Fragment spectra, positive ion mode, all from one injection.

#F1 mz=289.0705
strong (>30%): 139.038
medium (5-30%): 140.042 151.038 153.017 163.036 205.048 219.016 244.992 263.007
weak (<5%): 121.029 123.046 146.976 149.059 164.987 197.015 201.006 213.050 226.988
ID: Ion formula C15H13O6+; adduct and structure open. Likely class: Flavonoids. Retention time: 3.3 min.
Possible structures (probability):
- Epigallocatechin, Oc1cc(O)c2c(c1)OC(c1cc(O)c(O)c(O)c1)C(O)C2 as [M+H-H2O]+: 0.30
- O=C1C=CC(C2Oc3cc(O)cc(O)c3CC2O)=CC1=O as [M+H]+: 0.05
- none of these: 0.65
Peak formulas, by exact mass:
- 139.038: C7H7O3+
- 151.038: C8H7O3+
- 153.017: C7H5O4+
- 205.048: C11H9O4+ (loss of C4H4O2)

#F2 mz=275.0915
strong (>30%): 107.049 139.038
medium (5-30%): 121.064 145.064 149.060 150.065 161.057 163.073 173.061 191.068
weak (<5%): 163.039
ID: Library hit: Afzelechin; C15H14O5; [M+H]+; Oc1ccc(C2Oc3cc(O)cc(O)c3CC2O)cc1. Retention time: 3.4 min.
Peak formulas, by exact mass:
- 107.049: C7H7O+ hydroxybenzyl
- 121.064: C8H9O+
- 139.038: C7H7O3+
- 145.064: C10H9O+
- 149.060: C9H9O2+

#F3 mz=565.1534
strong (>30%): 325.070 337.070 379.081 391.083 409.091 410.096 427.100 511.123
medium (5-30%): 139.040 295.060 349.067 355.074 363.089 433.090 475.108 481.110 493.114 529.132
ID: [M+H]+ of Isoschaftoside (C26H28O14); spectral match. O=c1cc(-c2ccc(O)cc2)oc2c(C3OC(CO)C(O)C(O)C3O)c(O)c(C3OCC(O)C(O)C3O)c(O)c12 Ambiguous: Schaftoside (O=c1cc(-c2ccc(O)cc2)oc2c(C3OCC(O)C(O)C3O)c(O)c(C3OC(CO)C(O)C(O)C3O)c(O)c12) fits too. Retention time: 3.5 min.
Peak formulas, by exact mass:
- 295.060: C17H11O5+
- 325.070: C18H13O6+
- 337.070: C19H13O6+
- 363.089: C14H19O11+
- 391.083: C15H19O12+
- 427.100: C22H19O9+
- 433.090: C24H17O8+
- 475.108: C19H23O14+ (loss of C7H6)
- 481.110: C25H21O10+ (loss of CH8O4)
- 493.114: C26H21O10+ (loss of H8O4)
- 511.123: C26H23O11+ (loss of 3 H2O)
- 529.132: C26H25O12+ (loss of 2 H2O)

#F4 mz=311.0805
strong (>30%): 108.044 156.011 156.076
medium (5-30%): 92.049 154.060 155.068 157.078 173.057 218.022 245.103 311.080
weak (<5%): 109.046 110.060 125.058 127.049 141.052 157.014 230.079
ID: Level 2: Sulfadimethoxine | C12H14N4O4S | [M+H]+ | COc1cc(NS(=O)(=O)c2ccc(N)cc2)nc(OC)n1 Could also be Sulfadoxine (COc1ncnc(NS(=O)(=O)c2ccc(N)cc2)c1OC). Belongs to Benzenoids > Benzene and substituted derivatives. Retention time: 4.4 min.
Peak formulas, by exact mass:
- 92.049: C6H6N+
- 108.044: C6H6NO+
- 110.060: C6H8NO+
- 127.049: C5H7N2O2+
- 154.060: C6H8N3O2+
- 156.011: C6H6NO2S+
- 156.076: C6H10N3O2+
- 218.022: C6H8N3O4S+ (loss of C6H7N)
- 245.103: C12H13N4O2+ (loss of H2O2S)
- 311.080: precursor

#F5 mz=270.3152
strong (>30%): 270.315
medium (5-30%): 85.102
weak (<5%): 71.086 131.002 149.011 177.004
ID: Ion formula C18H40N+; adduct and structure open. Likely class: Organonitrogen compounds. Retention time: 7.9 min.
Peak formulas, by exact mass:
- 85.102: C6H13+
- 270.315: precursor

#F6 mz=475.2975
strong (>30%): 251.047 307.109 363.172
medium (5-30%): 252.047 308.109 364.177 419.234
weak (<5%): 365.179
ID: C28H44O4P+; most likely C28H43O4P as [M+H]+. No structure assigned. Likely class: Organic phosphoric acids and derivatives. Retention time: 8.3 min.
Possible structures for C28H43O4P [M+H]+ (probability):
- bis(2,4-ditert-butylphenyl) hydrogen phosphate, CC(C)(C)c1ccc(OP(=O)(O)Oc2ccc(C(C)(C)C)cc2C(C)(C)C)c(C(C)(C)C)c1: 0.30
- bis(2,6-ditert-butylphenyl) hydrogen phosphate, CC(C)(C)c1cccc(C(C)(C)C)c1OP(=O)(O)Oc1c(C(C)(C)C)cccc1C(C)(C)C: 0.07
- CC(C)(C)CC(C)(C)c1ccc(OP(=O)(O)Oc2ccc(C(C)(C)CC(C)(C)C)cc2)cc1: 0.04
- bis(3,5-ditert-butylphenyl) hydrogen phosphate, CC(C)(C)c1cc(OP(=O)(O)Oc2cc(C(C)(C)C)cc(C(C)(C)C)c2)cc(C(C)(C)C)c1: 0.03
- none of these: 0.56
Peak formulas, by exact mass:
- 307.109: C16H20O4P+
- 363.172: C20H28O4P+
- 419.234: C24H36O4P+ (loss of C4H8)

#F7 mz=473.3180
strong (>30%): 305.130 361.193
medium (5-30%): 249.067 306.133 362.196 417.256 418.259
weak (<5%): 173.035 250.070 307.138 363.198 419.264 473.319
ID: C29H46O3P+; most likely C29H45O3P as [M+H]+. No structure assigned. Likely class: Benzene and substituted derivatives. Retention time: 9.8 min.
Possible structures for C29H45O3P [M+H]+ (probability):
- CC(C)(C)c1ccc(OP(C)(=O)Oc2ccc(C(C)(C)C)cc2C(C)(C)C)c(C(C)(C)C)c1: 0.25
- bis(2,4-ditert-butylphenyl) methyl phosphite, COP(Oc1ccc(C(C)(C)C)cc1C(C)(C)C)Oc1ccc(C(C)(C)C)cc1C(C)(C)C: 0.14
- Cc1cc(C(C)(C)C)c(OP(O)Oc2ccc(C(C)(C)C)cc2C(C)(C)C)c(C(C)(C)C)c1: 0.11
- none of these: 0.50
Peak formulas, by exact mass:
- 249.067: C13H14O3P+
- 305.130: C17H22O3P+
- 361.193: C21H30O3P+
- 417.256: C25H38O3P+ (loss of C4H8)
- 473.319: precursor

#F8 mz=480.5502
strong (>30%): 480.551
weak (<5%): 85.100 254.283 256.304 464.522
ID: Ion formula C33H70N+; adduct and structure open. Likely class: Organonitrogen compounds. Retention time: 10.5 min.
Possible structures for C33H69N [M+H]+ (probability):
- N-hexadecyl-N-methylhexadecan-1-amine, CCCCCCCCCCCCCCCCN(C)CCCCCCCCCCCCCCCC: 0.30
- N-methyl-N-(14-methylpentadecyl)hexadecan-1-amine, CCCCCCCCCCCCCCCCN(C)CCCCCCCCCCCCCC(C)C: 0.09
- N,14-dimethyl-N-(14-methylpentadecyl)pentadecan-1-amine, CC(C)CCCCCCCCCCCCCN(C)CCCCCCCCCCCCCC(C)C: 0.05
- 2-hexyl-N-(2-hexyldecyl)-N-methyldecan-1-amine, CCCCCCCCC(CCCCCC)CN(C)CC(CCCCCC)CCCCCCCC: 0.05
- none of these: 0.51
Peak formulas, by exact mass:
- 85.100: C6H13+
- 254.283: C17H36N+
- 480.551: precursor

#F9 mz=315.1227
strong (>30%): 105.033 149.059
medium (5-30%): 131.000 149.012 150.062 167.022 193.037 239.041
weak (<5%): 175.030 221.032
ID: Diethylene glycol dibenzoate, O=C(OCCOCCOC(=O)c1ccccc1)c1ccccc1 or a close isomer (C18H18O5, [M+H]+). Retention time: 13.5 min.
Possible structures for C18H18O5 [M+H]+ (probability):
- Diethylene glycol dibenzoate, O=C(OCCOCCOC(=O)c1ccccc1)c1ccccc1: 0.41
- none of these: 0.59
Peak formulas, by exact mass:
- 105.033: C7H5O+
- 149.059: C9H9O2+

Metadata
Source given for the study: food fermentation metagenome
Instrument: maXis
Study design: Untargeted LC-MS/MS metabolomics of commercial and homemade fermented beverages and related liquid foods (beer, wine, kombucha, spirits, kefir and others) from the Global FoodOmics project. Samples differ by product type and there is no experimental intervention.
Preparation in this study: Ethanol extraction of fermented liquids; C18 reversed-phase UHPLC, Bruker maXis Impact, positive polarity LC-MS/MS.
Food ontology: kombucha
Material: beverage_nondairy_fermented_tea_unflavored
Method: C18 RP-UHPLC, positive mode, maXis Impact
Extract: ethanol
Setting: beverage
Study: GFOP - Food - Plate3 fermentedLQ
